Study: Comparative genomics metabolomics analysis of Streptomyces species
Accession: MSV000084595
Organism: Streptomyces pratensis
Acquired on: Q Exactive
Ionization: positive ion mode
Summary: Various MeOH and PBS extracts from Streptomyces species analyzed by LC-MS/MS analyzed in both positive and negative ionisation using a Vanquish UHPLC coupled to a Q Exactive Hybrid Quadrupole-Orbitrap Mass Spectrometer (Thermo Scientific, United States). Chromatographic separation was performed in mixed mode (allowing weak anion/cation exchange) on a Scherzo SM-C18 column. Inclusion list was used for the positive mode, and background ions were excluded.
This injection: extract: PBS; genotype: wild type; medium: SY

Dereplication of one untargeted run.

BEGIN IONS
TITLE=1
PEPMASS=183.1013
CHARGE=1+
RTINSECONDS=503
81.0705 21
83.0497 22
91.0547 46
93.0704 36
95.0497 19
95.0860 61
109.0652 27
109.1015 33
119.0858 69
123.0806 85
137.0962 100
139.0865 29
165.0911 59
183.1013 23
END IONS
The ion is C10H15O3+. Estimated probability 1.00.
Peak formulas, by exact mass: 81.0705 = C6H9+ | 83.0497 = C5H7O+ | 91.0547 = C7H7+ loss of C3H8O3 | 93.0704 = C7H9+ loss of C3H6O3 | 95.0497 = C6H7O+ loss of C4H8O2 | 95.0860 = C7H11+ loss of C3H4O3 | 109.0652 = C7H9O+ loss of C3H6O2 | 109.1015 = C8H13+ loss of C2H2O3 | 119.0858 = C9H11+ loss of CH2O2 + H2O | 123.0806 = C8H11O+ loss of C2H4O2 | 137.0962 = C9H13O+ loss of CH2O2 | 165.0911 = C10H13O2+ loss of H2O | 183.1013 = precursor

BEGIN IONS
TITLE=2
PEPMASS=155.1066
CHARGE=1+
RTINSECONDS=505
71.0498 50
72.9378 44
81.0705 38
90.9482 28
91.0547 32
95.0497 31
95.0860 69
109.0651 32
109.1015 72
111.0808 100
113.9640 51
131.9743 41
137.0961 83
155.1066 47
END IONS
C9H15O2+; most likely C9H14O2 as [M+H]+. No structure assigned. Estimated probability 0.73.
Peak formulas, by exact mass: 71.0498 = C4H7O+ loss of C5H8O | 81.0705 = C6H9+ loss of C3H6O2 | 91.0547 = C7H7+ loss of C2H8O2 | 95.0497 = C6H7O+ loss of C3H8O | 95.0860 = C7H11+ loss of C2H4O2 | 109.0651 = C7H9O+ loss of C2H6O | 109.1015 = C8H13+ loss of CH2O2 | 111.0808 = C7H11O+ loss of C2H4O | 137.0961 = C9H13O+ loss of H2O | 155.1066 = precursor
Possible structures for C9H14O2 [M+H]+ (probability): 0.14 4-Oxo-2-nonenal, CCCCCC(=O)C=CC=O | 0.86 other

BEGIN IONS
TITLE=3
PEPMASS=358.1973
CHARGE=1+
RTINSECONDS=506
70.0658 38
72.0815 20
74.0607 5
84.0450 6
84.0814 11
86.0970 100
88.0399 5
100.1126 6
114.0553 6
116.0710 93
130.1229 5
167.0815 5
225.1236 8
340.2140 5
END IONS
C16H28N3O6+; most likely C16H27N3O6 as [M+H]+. No structure assigned. Class: Carboxylic acids and derivatives. Estimated probability 0.92.
Peak formulas, by exact mass: 70.0658 = C4H8N+ | 72.0815 = C4H10N+ | 74.0607 = C3H8NO+ | 84.0450 = C4H6NO+ | 84.0814 = C5H10N+ | 86.0970 = C5H12N+ | 88.0399 = C3H6NO2+ | 100.1126 = C6H14N+ | 114.0553 = C5H8NO2+ | 116.0710 = C5H10NO2+ | 130.1229 = C7H16NO+ | 167.0815 = C8H11N2O2+ | 225.1236 = C11H17N2O3+
Possible structures for C16H27N3O6 [M+H]+ (probability): 0.12 CCC(C)C(NC(=O)C(CO)NC(C)=O)C(=O)N1CCCC1C(=O)O (in silico) | 0.88 other

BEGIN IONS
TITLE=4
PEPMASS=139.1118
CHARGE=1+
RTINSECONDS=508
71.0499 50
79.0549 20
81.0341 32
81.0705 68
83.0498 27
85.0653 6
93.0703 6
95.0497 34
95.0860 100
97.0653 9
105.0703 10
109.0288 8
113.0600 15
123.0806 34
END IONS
The ion is C9H15O+. Estimated probability 0.99.
Peak formulas, by exact mass: 71.0499 = C4H7O+ loss of C5H8 | 79.0549 = C6H7+ loss of C3H8O | 81.0341 = C5H5O+ loss of C4H10 | 81.0705 = C6H9+ loss of C3H6O | 83.0498 = C5H7O+ loss of C4H8 | 85.0653 = C5H9O+ loss of C4H6 | 93.0703 = C7H9+ loss of C2H6O | 95.0497 = C6H7O+ loss of C3H8 | 95.0860 = C7H11+ loss of C2H4O | 97.0653 = C6H9O+ loss of C3H6 | 105.0703 = C8H9+ loss of CH6O | 123.0806 = C8H11O+ loss of CH4

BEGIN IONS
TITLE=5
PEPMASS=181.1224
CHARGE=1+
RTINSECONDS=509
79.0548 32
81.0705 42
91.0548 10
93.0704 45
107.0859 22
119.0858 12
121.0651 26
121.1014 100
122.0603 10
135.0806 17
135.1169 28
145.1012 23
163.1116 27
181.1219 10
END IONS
C11H17O2+; most likely C11H16O2 as [M+H]+. No structure assigned. Estimated probability 0.82.
Peak formulas, by exact mass: 79.0548 = C6H7+ | 81.0705 = C6H9+ | 91.0548 = C7H7+ loss of C4H10O2 | 93.0704 = C7H9+ loss of C4H8O2 | 107.0859 = C8H11+ loss of C3H6O2 | 119.0858 = C9H11+ loss of C2H6O2 | 121.0651 = C8H9O+ loss of C3H8O | 121.1014 = C9H13+ loss of C2H4O2 | 135.0806 = C9H11O+ loss of C2H6O | 135.1169 = C10H15+ loss of CH2O2 | 145.1012 = C11H13+ loss of 2 H2O | 163.1116 = C11H15O+ loss of H2O | 181.1219 = precursor

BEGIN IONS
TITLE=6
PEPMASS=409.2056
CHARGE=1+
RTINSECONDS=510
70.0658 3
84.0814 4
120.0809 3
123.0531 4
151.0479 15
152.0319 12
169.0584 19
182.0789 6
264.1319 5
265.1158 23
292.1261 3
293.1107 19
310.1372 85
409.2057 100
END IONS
Unassigned.

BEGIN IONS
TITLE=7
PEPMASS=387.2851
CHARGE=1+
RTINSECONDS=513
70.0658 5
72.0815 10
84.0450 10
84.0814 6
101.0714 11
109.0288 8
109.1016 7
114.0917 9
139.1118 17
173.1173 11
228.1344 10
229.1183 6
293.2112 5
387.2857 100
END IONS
Level 4: C20H38N2O5 | [M+H]+.
Peak formulas, by exact mass: 70.0658 = C4H8N+ | 72.0815 = C4H10N+ | 84.0450 = C4H6NO+ | 84.0814 = C5H10N+ | 101.0714 = C4H9N2O+ | 109.0288 = C6H5O2+ | 109.1016 = C8H13+ | 114.0917 = C6H12NO+ | 139.1118 = C9H15O+ | 173.1173 = C9H17O3+ | 229.1183 = C10H17N2O4+ | 293.2112 = C18H29O3+ loss of C2H10N2O2 | 387.2857 = precursor

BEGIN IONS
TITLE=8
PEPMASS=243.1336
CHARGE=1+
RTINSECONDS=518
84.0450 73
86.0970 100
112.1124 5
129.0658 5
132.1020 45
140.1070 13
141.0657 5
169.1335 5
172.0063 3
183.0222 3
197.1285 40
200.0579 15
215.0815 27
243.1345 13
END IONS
C11H19N2O4+; most likely C11H18N2O4 as [M+H]+. No structure assigned. Class: Carboxylic acids and derivatives. Estimated probability 0.80.
Peak formulas, by exact mass: 84.0450 = C4H6NO+ | 86.0970 = C5H12N+ | 112.1124 = C7H14N+ | 129.0658 = C5H9N2O2+ | 132.1020 = C6H14NO2+ | 140.1070 = C8H14NO+ | 141.0657 = C6H9N2O2+ | 169.1335 = C9H17N2O+ loss of C2H2O3 | 197.1285 = C10H17N2O2+ loss of CH2O2 | 243.1345 = precursor
Possible structures for C11H18N2O4 [M+H]+ (probability): 0.04 3-(5-butan-2-yl-3,6-dioxopiperazin-2-yl)propanoic acid, CCC(C)C1NC(=O)C(CCC(=O)O)NC1=O | 0.04 PyroglutamylIsoleucine, CCC(C)C(NC(=O)C1CCC(=O)N1)C(=O)O | 0.04 Pyroglutamylleucine, CC(C)CC(NC(=O)C1CCC(=O)N1)C(=O)O | 0.88 other

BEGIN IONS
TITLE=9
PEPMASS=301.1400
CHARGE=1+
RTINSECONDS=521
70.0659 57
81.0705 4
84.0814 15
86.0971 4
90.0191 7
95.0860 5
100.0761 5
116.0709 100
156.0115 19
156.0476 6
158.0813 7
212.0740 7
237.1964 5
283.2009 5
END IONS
C13H21N2O6+; most likely C13H20N2O6 as [M+H]+. No structure assigned. Estimated probability 0.93.
Peak formulas, by exact mass: 70.0659 = C4H8N+ | 81.0705 = C6H9+ | 84.0814 = C5H10N+ | 86.0971 = C5H12N+ | 90.0191 = C2H4NO3+ | 95.0860 = C7H11+ | 100.0761 = C5H10NO+ | 116.0709 = C5H10NO2+ | 158.0813 = C7H12NO3+
Possible structures for C13H20N2O6 [M+H]+ (probability): 0.07 CCC(C)C(NC(=O)C(=O)O)C(=O)N1CCCC1C(=O)O (in silico) | 0.04 CC(C)CC(NC(=O)C(=O)O)C(=O)N1CCCC1C(=O)O (in silico) | 0.89 other

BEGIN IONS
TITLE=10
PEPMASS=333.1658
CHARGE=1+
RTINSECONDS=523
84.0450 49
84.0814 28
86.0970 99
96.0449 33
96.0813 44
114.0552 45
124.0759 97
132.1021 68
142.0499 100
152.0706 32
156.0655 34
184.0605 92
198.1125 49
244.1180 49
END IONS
C14H25N2O7+; most likely C14H24N2O7 as [M+H]+. No structure assigned. Class: Carboxylic acids and derivatives. Estimated probability 0.96.
Peak formulas, by exact mass: 84.0450 = C4H6NO+ | 84.0814 = C5H10N+ | 86.0970 = C5H12N+ | 96.0449 = C5H6NO+ | 96.0813 = C6H10N+ | 114.0552 = C5H8NO2+ | 124.0759 = C7H10NO+ | 132.1021 = C6H14NO2+ | 142.0499 = C6H8NO3+ | 152.0706 = C8H10NO2+ | 156.0655 = C7H10NO3+ | 184.0605 = C8H10NO4+ | 198.1125 = C10H16NO3+ | 244.1180 = C11H18NO5+ loss of C3H7NO2

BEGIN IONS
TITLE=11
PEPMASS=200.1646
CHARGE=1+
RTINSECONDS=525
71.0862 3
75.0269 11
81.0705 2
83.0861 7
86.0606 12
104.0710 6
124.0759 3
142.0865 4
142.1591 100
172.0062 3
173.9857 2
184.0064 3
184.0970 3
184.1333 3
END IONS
The ion is C11H22NO2+. Estimated probability 0.96.
Peak formulas, by exact mass: 83.0861 = C6H11+ | 86.0606 = C4H8NO+ | 104.0710 = C4H10NO2+ loss of C7H12 | 142.1591 = C9H20N+ loss of C2H2O2

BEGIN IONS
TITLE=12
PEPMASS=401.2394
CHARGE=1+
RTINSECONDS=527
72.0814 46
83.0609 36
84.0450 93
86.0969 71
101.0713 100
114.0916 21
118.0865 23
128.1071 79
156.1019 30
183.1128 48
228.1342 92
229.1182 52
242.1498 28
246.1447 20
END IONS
The ion is C18H33N4O6+. Estimated probability 1.00.
Peak formulas, by exact mass: 72.0814 = C4H10N+ | 83.0609 = C4H7N2+ | 84.0450 = C4H6NO+ | 86.0969 = C5H12N+ | 101.0713 = C4H9N2O+ | 114.0916 = C6H12NO+ | 118.0865 = C5H12NO2+ | 128.1071 = C7H14NO+ | 156.1019 = C8H14NO2+ | 183.1128 = C9H15N2O2+ | 228.1342 = C10H18N3O3+ | 229.1182 = C10H17N2O4+ | 242.1498 = C11H20N3O3+ | 246.1447 = C10H20N3O4+

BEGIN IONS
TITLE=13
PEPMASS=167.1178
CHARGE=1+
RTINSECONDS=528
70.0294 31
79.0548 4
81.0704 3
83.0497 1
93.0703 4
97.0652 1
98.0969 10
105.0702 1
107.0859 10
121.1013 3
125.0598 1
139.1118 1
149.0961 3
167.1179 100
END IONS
C9H15N2O+; most likely C9H14N2O as [M+H]+. No structure assigned. Estimated probability 0.95.
Peak formulas, by exact mass: 70.0294 = C3H4NO+ loss of C6H11N | 79.0548 = C6H7+ loss of C3H8N2O | 81.0704 = C6H9+ loss of C3H6N2O | 93.0703 = C7H9+ loss of C2H6N2O | 97.0652 = C6H9O+ loss of C3H6N2 | 98.0969 = C6H12N+ loss of C3H3NO | 105.0702 = C8H9+ loss of CH6N2O | 107.0859 = C8H11+ loss of CH4N2O | 167.1179 = precursor
Possible structures for C9H14N2O [M+H]+ (probability): 0.15 2-pentyl-1H-pyrimidin-6-one, CCCCCc1nccc(=O)[nH]1 | 0.05 2-(3-methylbutyl)-1H-pyrimidin-6-one, CC(C)CCc1nccc(=O)[nH]1 | 0.80 other

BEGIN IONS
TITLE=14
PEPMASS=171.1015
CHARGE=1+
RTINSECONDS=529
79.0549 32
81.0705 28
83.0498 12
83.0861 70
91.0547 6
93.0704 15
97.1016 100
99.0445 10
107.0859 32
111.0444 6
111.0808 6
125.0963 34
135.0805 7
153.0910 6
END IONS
The ion is C9H15O3+. Estimated probability 1.00.
Peak formulas, by exact mass: 79.0549 = C6H7+ loss of C3H8O3 | 81.0705 = C6H9+ loss of C3H6O3 | 83.0498 = C5H7O+ loss of C4H8O2 | 83.0861 = C6H11+ loss of C3H4O3 | 91.0547 = C7H7+ loss of C2H8O3 | 93.0704 = C7H9+ loss of C2H6O3 | 97.1016 = C7H13+ loss of C2H2O3 | 99.0445 = C5H7O2+ loss of C4H8O | 107.0859 = C8H11+ loss of CH2O2 + H2O | 111.0444 = C6H7O2+ loss of C3H8O | 111.0808 = C7H11O+ loss of C2H4O2 | 125.0963 = C8H13O+ loss of CH2O2 | 135.0805 = C9H11O+ loss of 2 H2O | 153.0910 = C9H13O2+ loss of H2O

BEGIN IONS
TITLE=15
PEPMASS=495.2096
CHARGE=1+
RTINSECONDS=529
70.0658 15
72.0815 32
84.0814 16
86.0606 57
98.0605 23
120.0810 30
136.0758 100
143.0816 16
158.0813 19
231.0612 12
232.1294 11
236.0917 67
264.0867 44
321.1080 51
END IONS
C22H31N4O9+; most likely C22H30N4O9 as [M+H]+. No structure assigned. Estimated probability 0.92.
Peak formulas, by exact mass: 70.0658 = C4H8N+ | 72.0815 = C4H10N+ | 84.0814 = C5H10N+ | 86.0606 = C4H8NO+ | 98.0605 = C5H8NO+ | 120.0810 = C8H10N+ | 136.0758 = C8H10NO+ | 143.0816 = C6H11N2O2+ | 158.0813 = C7H12NO3+ | 231.0612 = C8H11N2O6+ | 232.1294 = C9H18N3O4+ | 236.0917 = C12H14NO4+ | 264.0867 = C13H14NO5+ | 321.1080 = C15H17N2O6+

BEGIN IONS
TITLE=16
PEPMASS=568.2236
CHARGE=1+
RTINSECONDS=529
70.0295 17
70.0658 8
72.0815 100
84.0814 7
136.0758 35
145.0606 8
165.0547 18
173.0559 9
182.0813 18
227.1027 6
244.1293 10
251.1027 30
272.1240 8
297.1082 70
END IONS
C24H34N5O11+; most likely C24H33N5O11 as [M+H]+. No structure assigned. Estimated probability 0.99.
Peak formulas, by exact mass: 70.0295 = C3H4NO+ | 70.0658 = C4H8N+ | 72.0815 = C4H10N+ | 84.0814 = C5H10N+ | 136.0758 = C8H10NO+ | 145.0606 = C5H9N2O3+ | 165.0547 = C9H9O3+ | 173.0559 = C6H9N2O4+ | 182.0813 = C9H12NO3+ | 227.1027 = C10H15N2O4+ | 244.1293 = C10H18N3O4+ | 251.1027 = C12H15N2O4+ | 272.1240 = C11H18N3O5+ | 297.1082 = C13H17N2O6+

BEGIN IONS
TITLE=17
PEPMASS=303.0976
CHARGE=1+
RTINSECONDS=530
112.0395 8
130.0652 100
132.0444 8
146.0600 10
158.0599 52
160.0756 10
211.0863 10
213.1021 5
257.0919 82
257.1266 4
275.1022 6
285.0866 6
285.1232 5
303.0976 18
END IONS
C15H15N2O5+; most likely C15H14N2O5 as [M+H]+. No structure assigned. Estimated probability 0.84.
Peak formulas, by exact mass: 112.0395 = C5H6NO2+ | 130.0652 = C9H8N+ | 132.0444 = C8H6NO+ | 146.0600 = C9H8NO+ | 158.0599 = C10H8NO+ | 160.0756 = C10H10NO+ | 211.0863 = C13H11N2O+ loss of C2H4O4 | 213.1021 = C13H13N2O+ loss of C2H2O4 | 257.0919 = C14H13N2O3+ loss of CH2O2 | 275.1022 = C14H15N2O4+ loss of CO | 285.0866 = C15H13N2O4+ loss of H2O | 303.0976 = precursor

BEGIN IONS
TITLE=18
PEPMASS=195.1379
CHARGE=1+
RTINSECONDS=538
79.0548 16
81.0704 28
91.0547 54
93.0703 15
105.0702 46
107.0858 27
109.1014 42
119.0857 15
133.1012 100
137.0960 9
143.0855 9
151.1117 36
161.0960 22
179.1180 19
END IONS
The ion is C12H19O2+. Estimated probability 1.00.
Peak formulas, by exact mass: 79.0548 = C6H7+ | 81.0704 = C6H9+ | 91.0547 = C7H7+ | 93.0703 = C7H9+ | 105.0702 = C8H9+ loss of C4H10O2 | 107.0858 = C8H11+ loss of C4H8O2 | 109.1014 = C8H13+ loss of C4H6O2 | 119.0857 = C9H11+ loss of C3H8O2 | 133.1012 = C10H13+ loss of C2H6O2 | 137.0960 = C9H13O+ loss of C3H6O | 143.0855 = C11H11+ loss of CH8O2 | 151.1117 = C10H15O+ loss of C2H4O | 161.0960 = C11H13O+ loss of CH6O

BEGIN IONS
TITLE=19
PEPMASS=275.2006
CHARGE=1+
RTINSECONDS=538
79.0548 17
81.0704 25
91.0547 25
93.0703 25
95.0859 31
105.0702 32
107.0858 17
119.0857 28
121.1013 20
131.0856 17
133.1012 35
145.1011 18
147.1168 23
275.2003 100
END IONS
The ion is C18H27O2+. Estimated probability 1.00.
Peak formulas, by exact mass: 79.0548 = C6H7+ | 81.0704 = C6H9+ | 91.0547 = C7H7+ | 93.0703 = C7H9+ | 95.0859 = C7H11+ | 105.0702 = C8H9+ | 107.0858 = C8H11+ | 119.0857 = C9H11+ | 121.1013 = C9H13+ | 131.0856 = C10H11+ | 133.1012 = C10H13+ | 145.1011 = C11H13+ | 147.1168 = C11H15+ | 275.2003 = precursor

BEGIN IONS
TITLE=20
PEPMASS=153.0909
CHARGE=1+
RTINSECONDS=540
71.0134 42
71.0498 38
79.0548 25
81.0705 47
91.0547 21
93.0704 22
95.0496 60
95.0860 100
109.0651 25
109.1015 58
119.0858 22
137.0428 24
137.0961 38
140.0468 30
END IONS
The ion is C9H13O2+. Estimated probability 1.00.
Peak formulas, by exact mass: 71.0134 = C3H3O2+ loss of C6H10 | 71.0498 = C4H7O+ loss of C5H6O | 79.0548 = C6H7+ loss of C3H6O2 | 81.0705 = C6H9+ loss of C3H4O2 | 91.0547 = C7H7+ loss of C2H6O2 | 93.0704 = C7H9+ loss of C2H4O2 | 95.0496 = C6H7O+ loss of C3H6O | 95.0860 = C7H11+ loss of C2H2O2 | 109.0651 = C7H9O+ loss of C2H4O | 109.1015 = C8H13+ loss of CO2
Possible structures (probability): 0.05 Cc1ccc(C(C)CC=O)o1 as [M+H]+ | 0.04 4-methoxy-2-propyl-2,3-dihydropyran-6-one, CCCC1CC(OC)=CC(=O)O1 as [M+H-H2O]+ | 0.04 4-hydroxybut-2-enyl 2-methylbut-2-enoate, CC=C(C)C(=O)OCC=CCO as [M+H-H2O]+ | 0.87 other
